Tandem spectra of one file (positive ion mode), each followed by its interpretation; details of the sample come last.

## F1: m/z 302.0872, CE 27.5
strong (>30%): 140.0343 [C6H6NO3+]
medium (5-30%): 85.0291 [C4H5O2+]
-> Ion C12H16NO8+, likely [M+H]+ of C12H15NO8; structure open. (p = 0.99).
Chance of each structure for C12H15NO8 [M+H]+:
- O=C(O)c1cn(C2OC(CO)C(O)C(O)C2O)ccc1=O (in silico), p=0.10
- O=C(O)c1cnccc1OC1OC(CO)C(O)C(O)C1O, p=0.07
- something else, p=0.83

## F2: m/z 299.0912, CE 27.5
strong (>30%): 299.0913 [precursor]
medium (5-30%): 181.0496 [C9H9O4+]
weak (<5%): 119.0495 [C8H7O+] 297.0760 179.0338 [C9H7O4+] 121.0287 [C7H5O2+] 91.0548 [C7H7+] 284.0671 83.0134 [C4H3O2+] 137.0235 [C7H5O3+] 145.0288 [C9H5O2+] 163.0392 [C9H7O3+] 79.0550 [C6H7+] 107.0495 [C7H7O+] 135.0441 [C8H7O2+] 271.0969 [C16H15O4+ loss of CO] 81.0342 [C5H5O+] 197.0600 [C13H9O2+] 283.0610 [C16H11O5+ loss of CH4]
-> Ion C17H15O5+, likely [M+H]+ of C17H14O5; structure open. (p = 1.00).
Chance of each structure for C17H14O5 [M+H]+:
- Syzalterin, Cc1c(O)c(C)c2oc(-c3ccc(O)cc3)cc(=O)c2c1O, p=0.21
- 4',5,7-Trihydroxy-6,8-dimethylisoflavone, Cc1c(O)c(C)c2occ(-c3ccc(O)cc3)c(=O)c2c1O, p=0.03
- something else, p=0.76

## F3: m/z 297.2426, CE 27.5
strong (>30%): 83.0498 [C5H7O+] 153.0184 81.0342 [C5H5O+]
medium (5-30%): 81.0706 [C6H9+] 95.0861 [C7H11+] 55.0551 [C4H7+] 67.0551 [C5H7+] 109.0288 [C6H5O2+] 107.0860 [C8H11+] 93.0705 [C7H9+] 71.0499 [C4H7O+] 69.0707 [C5H9+] 109.1016 [C8H13+] 297.2431 [precursor] 85.0655 [C5H9O+] 121.1015 [C9H13+] 163.1484 [C12H19+] 123.1171 [C9H15+] 79.0549 [C6H7+] 57.0708 [C4H9+] 69.0344 [C4H5O+] 265.0864
-> Ion formula C18H33O3+; adduct and structure open. (p = 1.00).

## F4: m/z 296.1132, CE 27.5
strong (>30%): 296.1130 [precursor] 250.1077 [C13H16NO4+ loss of CH2O2]
medium (5-30%): 153.0185 [C7H5O4+] 278.1022 [C14H16NO5+ loss of H2O] 222.1129 [C12H16NO3+ loss of C2H2O3] 232.0967 [C13H14NO3+ loss of CH2O2 + H2O] 263.9927 164.0707 [C9H10NO2+] 204.1021 [C12H14NO2+ loss of C2H4O4] 249.9950 150.0548 [C8H8NO2+] 213.0061 188.0704 [C11H10NO2+] 160.0761 [C10H10NO+]
weak (<5%): 291.0378 81.0341 [C5H5O+] 85.0291 [C4H5O2+] 138.0554 [C7H8NO2+] 255.0174 178.0873 [C10H12NO2+] 56.9657 109.0288 [C6H5O2+]
-> Ion C14H18NO6+, likely [M+H]+ of C14H17NO6; structure open. (p = 0.72).

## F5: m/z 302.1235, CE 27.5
strong (>30%): 182.0817 [C9H12NO3+] 85.0291 [C4H5O2+] 140.0707 [C7H10NO2+] 97.0288 [C5H5O2+] 206.0811 [C11H12NO3+ loss of C2H8O4] 257.0081 287.0519 285.0049
medium (5-30%): 127.0393 [C6H7O3+] 69.0343 [C4H5O+] 201.0178 247.0242 164.0707 [C9H10NO2+] 108.0812 [C7H10N+] 275.0200 136.0757 [C8H10NO+] 70.0659 [C4H8N+] 152.0713 [C8H10NO2+] 178.0865 [C10H12NO2+] 109.0290 [C6H5O2+] 229.0140 145.0489 [C6H9O4+]
-> Ion C13H20NO7+, likely [M+H]+ of C13H19NO7; structure open. (p = 0.92).
Chance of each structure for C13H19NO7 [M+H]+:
- CCC1=C(C)C(=O)N(C2OC(CO)C(O)C(O)C2O)C1=O, p=0.35
- something else, p=0.65

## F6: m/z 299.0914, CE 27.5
strong (>30%): 299.0913 [precursor]
medium (5-30%): 181.0496 [C9H9O4+]
weak (<5%): 119.0494 [C8H7O+] 297.0762 91.0548 [C7H7+] 179.0340 [C9H7O4+] 121.0285 [C7H5O2+] 79.0549 [C6H7+] 83.0134 [C4H3O2+] 284.0690 [C16H12O5+•] 67.0550 [C5H7+] 81.0707 [C6H9+] 145.0286 [C9H5O2+] 197.0441 [C9H9O5+] 107.0492 [C7H7O+] 271.0961 [C16H15O4+ loss of CO] 133.1012 163.0390 [C9H7O3+] 283.0604 [C16H11O5+ loss of CH4] 55.0549 [C4H7+] 81.0341 [C5H5O+] 95.0860
-> Ion C17H15O5+, likely [M+H]+ of C17H14O5; structure open. (p = 0.99).
Chance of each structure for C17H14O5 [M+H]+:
- Syzalterin, Cc1c(O)c(C)c2oc(-c3ccc(O)cc3)cc(=O)c2c1O, p=0.21
- 4',5,7-Trihydroxy-6,8-dimethylisoflavone, Cc1c(O)c(C)c2occ(-c3ccc(O)cc3)c(=O)c2c1O, p=0.03
- something else, p=0.76

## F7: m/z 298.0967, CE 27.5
strong (>30%): 136.0619 [C5H6N5+ protonated adenine]
medium (5-30%): 61.0115 [C2H5S+]
weak (<5%): 298.0973 [precursor]
-> 5'-methylthioadenosine, C11H15N5O3S, [M+H]+, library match (level 2). SMILES CSCC1OC(n2cnc3c(N)ncnc32)C(O)C1O. Class: Nucleosides, nucleotides, and analogues / 5-deoxyribonucleosides.

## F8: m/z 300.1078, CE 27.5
strong (>30%): 138.0550 [C7H8NO2+]
medium (5-30%): 300.1077 [precursor]
-> Ion formula C13H18NO7+; adduct and structure open. (p = 1.00).

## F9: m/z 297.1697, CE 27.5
strong (>30%): 223.1329 [C13H19O3+ loss of C3H6O2] 67.0551 [C5H7+] 297.1700 [precursor] 81.0706 [C6H9+] 55.0551 [C4H7+] 79.0550 [C6H7+] 93.0705 [C7H9+] 57.0344 [C3H5O+] 125.0963 [C8H13O+] 189.1123 [C9H17O4+] 91.0548 [C7H7+] 97.1018 [C7H13+] 107.0860 [C8H11+] 95.0497 [C6H7O+]
medium (5-30%): 95.0861 [C7H11+] 83.0862 [C6H11+] 69.0707 [C5H9+] 117.0702 [C9H9+] 105.0703 [C8H9+] 81.0342 [C5H5O+] 83.0498 [C5H7O+] 131.0857 [C10H11+]
-> Ion formula C16H25O5+; adduct and structure open. (p = 0.94).

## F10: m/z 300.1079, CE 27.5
strong (>30%): 138.0550 [C7H8NO2+] 300.1078 [precursor]
medium (5-30%): 198.9855
-> Ion formula C13H18NO7+; adduct and structure open. (p = 1.00).

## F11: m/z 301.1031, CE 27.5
strong (>30%): 139.0502 [C6H7N2O2+] 140.0343 [C6H6NO3+]
medium (5-30%): 85.0291 [C4H5O2+] 69.0343 [C4H5O+] 97.0290 [C5H5O2+] 122.0238 [C6H4NO2+] 98.9758 286.0472 301.1041 [precursor] 127.0393 [C6H7O3+]
weak (<5%): 56.9657 138.0552 [C7H8NO2+] 81.0341 [C5H5O+] 61.0293 [C2H5O2+]
-> Ion C12H17N2O7+, likely [M+H]+ of C12H16N2O7; structure open. (p = 0.96).

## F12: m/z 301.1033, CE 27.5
strong (>30%): 139.0501 [C6H7N2O2+] 140.0343 [C6H6NO3+] 198.9855
medium (5-30%): 85.0291 [C4H5O2+] 138.0551 [C7H8NO2+] 216.9960 122.0240 [C6H4NO2+] 69.0343 [C4H5O+] 301.1057 [precursor] 228.9962 97.0291 [C5H5O2+] 156.9748
weak (<5%): 61.0293 [C2H5O2+] 213.1425
-> Ion C12H17N2O7+, likely [M+H]+ of C12H16N2O7; structure open. (p = 0.94).

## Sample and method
Species named by the depositors: Syzygium hancei
Instrument: Q Exactive
Dataset: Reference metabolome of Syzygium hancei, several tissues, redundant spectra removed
